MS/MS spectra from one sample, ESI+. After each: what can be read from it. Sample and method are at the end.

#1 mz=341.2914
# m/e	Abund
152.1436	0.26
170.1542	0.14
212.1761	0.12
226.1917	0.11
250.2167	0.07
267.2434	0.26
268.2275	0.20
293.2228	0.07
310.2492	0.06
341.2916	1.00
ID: Composition C18H37N4O2+; not identified further. RT = 6.8 min.
Peak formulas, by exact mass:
  152.1436: C10H18N+ loss of C8H19N3O2
  170.1542: C10H20NO+ loss of C8H17N3O
  212.1761: C11H22N3O+ loss of C7H15NO
  226.1917: C12H24N3O+ loss of C6H13NO
  250.2167: C16H28NO+ loss of C2H9N3O
  267.2434: C16H31N2O+ loss of C2H6N2O
  268.2275: C16H30NO2+ loss of C2H7N3
  310.2492: C17H32N3O2+ loss of CH5N
  341.2916: C18H37N4O2+ (precursor)

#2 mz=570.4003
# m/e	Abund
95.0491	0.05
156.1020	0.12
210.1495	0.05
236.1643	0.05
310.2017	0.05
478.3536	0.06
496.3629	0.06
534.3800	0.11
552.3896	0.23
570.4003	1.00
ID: Likely formula C31H55NO8 ([M+H]+, ion C31H56NO8+). RT = 7.2 min.
Peak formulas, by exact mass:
  95.0491: C6H7O+
  156.1020: C8H14NO2+
  210.1495: C12H20NO2+
  236.1643: C14H22NO2+
  310.2017: C17H28NO4+
  478.3536: C28H48NO5+ loss of C3H8O3
  496.3629: C28H50NO6+ loss of C3H6O2
  534.3800: C31H52NO6+ loss of 2 H2O
  552.3896: C31H54NO7+ loss of H2O
  570.4003: C31H56NO8+ (precursor)

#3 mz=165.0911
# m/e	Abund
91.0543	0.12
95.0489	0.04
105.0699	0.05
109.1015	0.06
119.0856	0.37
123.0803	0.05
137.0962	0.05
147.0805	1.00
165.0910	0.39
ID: Composition C10H13O2+; not identified further. RT = 8.0 min.
Peak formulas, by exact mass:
  91.0543: C7H7+ loss of C3H6O2
  95.0489: C6H7O+ loss of C4H6O
  105.0699: C8H9+ loss of C2H4O2
  109.1015: C8H13+ loss of C2O2
  119.0856: C9H11+ loss of CH2O2
  123.0803: C8H11O+ loss of C2H2O
  137.0962: C9H13O+ loss of CO
  147.0805: C10H11O+ loss of H2O
  165.0910: C10H13O2+ (precursor)

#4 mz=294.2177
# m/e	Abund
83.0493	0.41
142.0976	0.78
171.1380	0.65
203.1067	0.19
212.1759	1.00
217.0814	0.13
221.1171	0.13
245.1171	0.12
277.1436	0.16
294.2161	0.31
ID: Composition C16H28N3O2+; not identified further. RT = 8.1 min.
Peak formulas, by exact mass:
  83.0493: C5H7O+
  142.0976: C6H12N3O+ loss of C10H16O
  171.1380: C10H19O2+ loss of C6H9N3
  212.1759: C11H22N3O+ loss of C5H6O
  294.2161: C16H28N3O2+ (precursor)

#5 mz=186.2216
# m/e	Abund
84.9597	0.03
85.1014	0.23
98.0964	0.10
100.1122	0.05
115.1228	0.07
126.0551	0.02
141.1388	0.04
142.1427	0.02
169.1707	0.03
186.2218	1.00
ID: Composition C12H28N+; not identified further. Likely class: Organonitrogen compounds. RT = 8.2 min.
Peak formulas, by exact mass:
  85.1014: C6H13+ loss of C6H15N
  100.1122: C6H14N+ loss of C6H14
  186.2218: C12H28N+ (precursor)

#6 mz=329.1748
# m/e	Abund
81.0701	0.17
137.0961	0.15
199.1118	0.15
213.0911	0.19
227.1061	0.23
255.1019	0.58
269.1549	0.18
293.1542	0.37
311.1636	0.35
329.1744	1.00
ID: Composition C20H25O4+; not identified further. RT = 8.4 min.
Peak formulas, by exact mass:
  81.0701: C6H9+
  137.0961: C9H13O+ loss of C11H12O3
  199.1118: C14H15O+ loss of C6H10O3
  213.0911: C14H13O2+ loss of C6H12O2
  227.1061: C15H15O2+ loss of C5H10O2
  255.1019: C16H15O3+ loss of C4H10O
  293.1542: C20H21O2+ loss of 2 H2O
  311.1636: C20H23O3+ loss of H2O
  329.1744: C20H25O4+ (precursor)

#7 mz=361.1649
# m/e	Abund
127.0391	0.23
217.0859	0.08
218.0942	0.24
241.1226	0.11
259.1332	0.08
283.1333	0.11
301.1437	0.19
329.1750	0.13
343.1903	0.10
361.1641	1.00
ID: Composition C20H25O6+; not identified further. RT = 8.5 min.
Peak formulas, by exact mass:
  127.0391: C6H7O3+
  217.0859: C13H13O3+ loss of C7H12O3
  218.0942: C13H14O3+•
  241.1226: C16H17O2+ loss of C4H8O4
  259.1332: C16H19O3+ loss of C4H6O3
  283.1333: C18H19O3+ loss of C2H6O3
  301.1437: C18H21O4+ loss of C2H4O2
  361.1641: C20H25O6+ (precursor)

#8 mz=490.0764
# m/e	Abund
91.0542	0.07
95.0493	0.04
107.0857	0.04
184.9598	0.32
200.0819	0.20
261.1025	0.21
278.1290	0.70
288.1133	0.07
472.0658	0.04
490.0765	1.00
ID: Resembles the [M+H]+ spectrum of Coelenteramide (OC(Cc1ccc(O)cc1)=Nc1ncc(-c2ccc(O)cc2)nc1Cc1ccccc1, m/z 412.1656); the precursor differs by +Br -H. 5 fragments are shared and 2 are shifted. Ion C25H21BrN3O3+, neutral C25H20BrN3O3. The link is tentative. RT = 8.7 min.
Peak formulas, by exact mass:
  91.0542: C7H7+
  184.9598: C7H6BrO+
  200.0819: C11H10N3O+
  261.1025: C17H13N2O+
  278.1290: C17H16N3O+
  288.1133: C18H14N3O+
  472.0658: C25H19BrN3O2+ loss of H2O
  490.0765: C25H21BrN3O3+ (precursor)

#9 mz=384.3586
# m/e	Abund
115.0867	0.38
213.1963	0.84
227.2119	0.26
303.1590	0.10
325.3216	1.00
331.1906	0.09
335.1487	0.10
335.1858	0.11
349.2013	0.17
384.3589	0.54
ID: Likely formula C22H45N3O2 ([M+H]+, ion C22H46N3O2+). RT = 8.7 min.
Peak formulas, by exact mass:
  115.0867: C5H11N2O+
  213.1963: C12H25N2O+ loss of C10H21NO
  227.2119: C13H27N2O+ loss of C9H19NO
  325.3216: C20H41N2O+ loss of C2H5NO
  384.3589: C22H46N3O2+ (precursor)

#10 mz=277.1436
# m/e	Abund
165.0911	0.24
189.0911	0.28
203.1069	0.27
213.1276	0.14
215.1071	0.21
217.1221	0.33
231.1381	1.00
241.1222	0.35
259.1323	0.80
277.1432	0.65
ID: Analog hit: Terrecyclic Acid | C=C1C(=O)CC2C3CCC(C(=O)O)C12CC3(C)C | [M+H]+ | delta +27.9949 | +CO. 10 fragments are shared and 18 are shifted. Formula C16H20O4, [M+H]+. Treat the relationship as a lead only. RT = 9.0 min.
Peak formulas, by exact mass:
  165.0911: C10H13O2+ loss of C6H8O2
  189.0911: C12H13O2+ loss of C4H8O2
  203.1069: C13H15O2+ loss of C3H6O2
  213.1276: C15H17O+ loss of CH2O2 + H2O
  217.1221: C14H17O2+ loss of C2H4O2
  231.1381: C15H19O2+ loss of CH2O2
  241.1222: C16H17O2+ loss of 2 H2O
  259.1323: C16H19O3+ loss of H2O
  277.1432: C16H21O4+ (precursor)

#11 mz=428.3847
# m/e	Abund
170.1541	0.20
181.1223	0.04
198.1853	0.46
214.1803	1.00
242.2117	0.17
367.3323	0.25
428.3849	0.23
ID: Likely formula C24H49N3O3 ([M+H]+, ion C24H50N3O3+). RT = 9.1 min.
Peak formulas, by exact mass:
  170.1541: C10H20NO+
  181.1223: C11H17O2+
  198.1853: C12H24NO+
  214.1803: C12H24NO2+
  242.2117: C14H28NO2+ loss of C10H22N2O
  367.3323: C22H43N2O2+ loss of C2H7NO
  428.3849: C24H50N3O3+ (precursor)

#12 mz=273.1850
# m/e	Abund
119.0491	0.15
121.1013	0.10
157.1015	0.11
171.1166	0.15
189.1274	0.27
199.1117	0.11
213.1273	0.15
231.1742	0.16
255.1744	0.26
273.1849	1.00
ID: Composition C18H25O2+; not identified further. RT = 9.3 min.
Peak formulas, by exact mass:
  119.0491: C8H7O+ loss of C10H18O
  121.1013: C9H13+ loss of C9H12O2
  157.1015: C12H13+ loss of C6H12O2
  171.1166: C13H15+ loss of C5H10O2
  189.1274: C13H17O+ loss of C5H8O
  199.1117: C14H15O+ loss of C4H10O
  213.1273: C15H17O+ loss of C3H8O
  231.1742: C16H23O+ loss of C2H2O
  255.1744: C18H23O+ loss of H2O
  273.1849: C18H25O2+ (precursor)

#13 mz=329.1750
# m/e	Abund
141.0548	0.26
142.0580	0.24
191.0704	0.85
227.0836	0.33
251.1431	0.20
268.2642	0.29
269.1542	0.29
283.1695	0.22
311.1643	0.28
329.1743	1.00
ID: Composition C20H25O4+; not identified further. RT = 9.7 min.
Peak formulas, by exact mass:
  141.0548: C7H9O3+ loss of C13H16O
  191.0704: C11H11O3+ loss of C9H14O
  251.1431: C18H19O+ loss of C2H6O3
  269.1542: C18H21O2+ loss of C2H4O2
  283.1695: C19H23O2+ loss of CH2O2
  311.1643: C20H23O3+ loss of H2O
  329.1743: C20H25O4+ (precursor)

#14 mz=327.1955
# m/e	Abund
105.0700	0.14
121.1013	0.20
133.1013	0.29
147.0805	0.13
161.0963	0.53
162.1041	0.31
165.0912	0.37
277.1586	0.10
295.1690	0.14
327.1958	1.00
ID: Composition C21H27O3+; not identified further. RT = 10.4 min.
Peak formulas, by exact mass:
  105.0700: C8H9+
  121.1013: C9H13+
  133.1013: C10H13+ loss of C11H14O3
  147.0805: C10H11O+ loss of C11H16O2
  161.0963: C11H13O+ loss of C10H14O2
  162.1041: C11H14O+•
  165.0912: C10H13O2+ loss of C11H14O
  277.1586: C20H21O+ loss of CH6O2
  295.1690: C20H23O2+ loss of CH4O
  327.1958: C21H27O3+ (precursor)

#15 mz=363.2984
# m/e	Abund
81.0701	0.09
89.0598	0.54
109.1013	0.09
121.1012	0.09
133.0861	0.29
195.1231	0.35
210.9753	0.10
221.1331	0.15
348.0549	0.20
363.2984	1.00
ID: Likely formula C20H40N2O2 ([M+Na]+, ion C20H40N2NaO2+). This ion alone may not settle the call. RT = 10.5 min.
Peak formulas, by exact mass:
  81.0701: C6H9+
  109.1013: C8H13+
  121.1012: C9H13+
  363.2984: C20H40N2NaO2+ (precursor)

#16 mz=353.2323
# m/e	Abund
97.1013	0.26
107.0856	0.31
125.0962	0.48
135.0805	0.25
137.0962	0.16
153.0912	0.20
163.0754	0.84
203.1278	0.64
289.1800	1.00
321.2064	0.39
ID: Composition C20H33O5+; not identified further. RT = 10.6 min.
Peak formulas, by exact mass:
  97.1013: C7H13+
  107.0856: C8H11+
  125.0962: C8H13O+
  135.0805: C9H11O+
  137.0962: C9H13O+
  153.0912: C9H13O2+
  163.0754: C10H11O2+ loss of C10H22O3
  203.1278: C10H19O4+ loss of C10H14O
  289.1800: C18H25O3+ loss of C2H8O2
  321.2064: C19H29O4+ loss of CH4O

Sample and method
Source given for the study: Ocean Environmental Samples
Acquired on: Q Exactive
Method: Q Exactive LC-MS
Title: 220420 PlumesBlooms EnvMetabOrbi
